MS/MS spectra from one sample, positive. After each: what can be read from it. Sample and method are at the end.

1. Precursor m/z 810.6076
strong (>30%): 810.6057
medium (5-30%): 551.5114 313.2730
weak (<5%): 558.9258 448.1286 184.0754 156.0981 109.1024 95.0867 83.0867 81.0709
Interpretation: Lipid HexCer 38:1;O4 (C44H85NO10, [M+Na]+); chains and positions are not fixed. Another ion of the same compound would help confirm this. Estimated probability 0.90. Retention 444 s.
Peaks: m/z 81.0709 C6H9+ | m/z 184.0754 C12H10NO+ | m/z 313.2730 C19H37O3+ | m/z 810.6057 precursor

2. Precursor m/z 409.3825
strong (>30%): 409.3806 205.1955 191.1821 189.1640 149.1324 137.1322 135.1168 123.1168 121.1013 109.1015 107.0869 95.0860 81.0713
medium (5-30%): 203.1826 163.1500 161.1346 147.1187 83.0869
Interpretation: The ion is C30H49+. Estimated probability 1.00. Retention 443 s.
Peaks: m/z 95.0860 C7H11+ | m/z 109.1015 C8H13+ | m/z 121.1013 C9H13+ | m/z 123.1168 C9H15+ | m/z 135.1168 C10H15+ | m/z 137.1322 C10H17+ | m/z 149.1324 C11H17+ | m/z 189.1640 C14H21+ | m/z 205.1955 C15H25+ | m/z 409.3806 precursor

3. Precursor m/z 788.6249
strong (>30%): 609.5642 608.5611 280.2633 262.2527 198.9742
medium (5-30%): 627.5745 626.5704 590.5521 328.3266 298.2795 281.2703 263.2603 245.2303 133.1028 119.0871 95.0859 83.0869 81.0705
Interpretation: Ion C44H86NO10+, likely [M+H]+ of C44H85NO10; structure open. Likely class: Fatty Acyls. Estimated probability 0.98. Retention 437 s.
Peaks: m/z 81.0705 C6H9+ | m/z 95.0859 C7H11+ | m/z 262.2527 C18H32N+ | m/z 280.2633 C18H34NO+ | m/z 590.5521 C38H72NO3+ | m/z 608.5611 C38H74NO4+ | m/z 626.5704 C38H76NO5+ | m/z 627.5745 C42H75O3+

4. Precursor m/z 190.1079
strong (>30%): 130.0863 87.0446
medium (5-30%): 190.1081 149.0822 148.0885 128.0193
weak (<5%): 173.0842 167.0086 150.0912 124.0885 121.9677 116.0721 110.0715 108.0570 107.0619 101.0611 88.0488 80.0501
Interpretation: The ion is C8H16NO4+. Estimated probability 0.91. Retention 444 s.
Peaks: m/z 80.0501 C5H6N+ | m/z 87.0446 C4H7O2+ | m/z 130.0863 C6H12NO2+ (C2H4O2 lost) | m/z 190.1081 precursor

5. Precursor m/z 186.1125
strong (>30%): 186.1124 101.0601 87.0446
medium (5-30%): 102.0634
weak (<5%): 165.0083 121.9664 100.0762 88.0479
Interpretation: The ion is C9H16NO3+. Estimated probability 0.99. Retention 437 s.
Peaks: m/z 87.0446 C4H7O2+ (C5H9NO lost) | m/z 101.0601 C5H9O2+ (C4H7NO lost) | m/z 186.1124 precursor

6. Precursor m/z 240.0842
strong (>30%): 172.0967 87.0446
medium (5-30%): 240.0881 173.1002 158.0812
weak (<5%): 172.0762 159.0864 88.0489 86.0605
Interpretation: Ion C9H15NNaO5+, likely [M+Na]+ of C9H15NO5; structure open. Likely class: Carboxylic acids and derivatives. Another ion of the same compound would help confirm this. Estimated probability 0.92. Retention 439 s.
Peaks: m/z 87.0446 C4H7O2+ | m/z 158.0812 C7H12NO3+ (C2H3NaO2 lost) | m/z 172.0967 C8H14NO3+ (CHNaO2 lost)

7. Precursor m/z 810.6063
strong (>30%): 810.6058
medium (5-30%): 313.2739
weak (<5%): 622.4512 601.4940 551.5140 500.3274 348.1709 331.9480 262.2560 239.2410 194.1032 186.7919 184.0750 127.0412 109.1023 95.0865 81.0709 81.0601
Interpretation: Lipid HexCer 38:1;O4 (C44H85NO10, [M+Na]+); chains and positions are not fixed. Another ion of the same compound would help confirm this. Estimated probability 0.90. Retention 437 s.
Peaks: m/z 81.0709 C6H9+ | m/z 95.0865 C7H11+ | m/z 109.1023 C8H13+ | m/z 194.1032 C7H16NO5+ | m/z 313.2739 C19H37O3+ | m/z 622.4512 C32H64NO10+ | m/z 810.6058 precursor

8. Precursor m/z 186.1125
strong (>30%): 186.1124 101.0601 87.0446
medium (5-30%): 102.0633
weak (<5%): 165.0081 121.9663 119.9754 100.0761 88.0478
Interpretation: The ion is C9H16NO3+. Estimated probability 0.99. Retention 443 s.
Peaks: m/z 87.0446 C4H7O2+ (C5H9NO lost) | m/z 100.0761 C5H10NO+ (C4H6O2 lost) | m/z 101.0601 C5H9O2+ (C4H7NO lost) | m/z 186.1124 precursor

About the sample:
Source: Zea mays
MS platform: Q-Exactive
Study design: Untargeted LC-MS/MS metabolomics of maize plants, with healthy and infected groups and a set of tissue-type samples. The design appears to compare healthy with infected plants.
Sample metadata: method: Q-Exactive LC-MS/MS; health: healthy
Study: 3D-Maize I
Accession: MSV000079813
